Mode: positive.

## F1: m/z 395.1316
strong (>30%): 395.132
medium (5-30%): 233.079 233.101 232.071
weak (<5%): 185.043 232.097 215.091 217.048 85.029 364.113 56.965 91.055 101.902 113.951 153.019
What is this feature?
Syringin, COc1cc(C=CCO)cc(OC)c1OC1OC(CO)C(O)C(O)C1O or a close isomer (C17H24O9, [M+Na]+). Class: Organooxygen compounds. Estimated probability 0.92. Collision energy 27.5.
Structure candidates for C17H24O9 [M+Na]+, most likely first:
Syringin, COc1cc(C=CCO)cc(OC)c1OC1OC(CO)C(O)C(O)C1O (0.26)
not listed (0.74)
Peak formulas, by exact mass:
85.029 C4H5O2+
91.055 C7H7+
153.019 C7H5O4+
185.043 C6H10NaO5+
215.091 C10H15O5+
217.048 C10H10NaO4+
232.071 C11H13NaO4+•
233.079 C11H14NaO4+
233.101 C8H18NaO6+
395.132 C17H24NaO9+ (precursor)

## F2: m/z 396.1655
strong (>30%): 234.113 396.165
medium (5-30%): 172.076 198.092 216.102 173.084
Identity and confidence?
Ion formula C19H26NO8+; adduct and structure open. Estimated probability 0.99. Collision energy 27.5.
Peak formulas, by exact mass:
172.076 C11H10NO+
198.092 C13H12NO+
216.102 C13H14NO2+
234.113 C13H16NO3+
396.165 C19H26NO8+ (precursor)

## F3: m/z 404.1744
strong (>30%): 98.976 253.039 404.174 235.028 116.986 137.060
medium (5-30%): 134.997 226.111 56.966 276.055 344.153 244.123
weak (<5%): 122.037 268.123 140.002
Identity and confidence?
No confident match or formula. Collision energy 27.5.

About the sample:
Organism listed for the study: Punica granatum
Mass spectrometer: Q Exactive
Study: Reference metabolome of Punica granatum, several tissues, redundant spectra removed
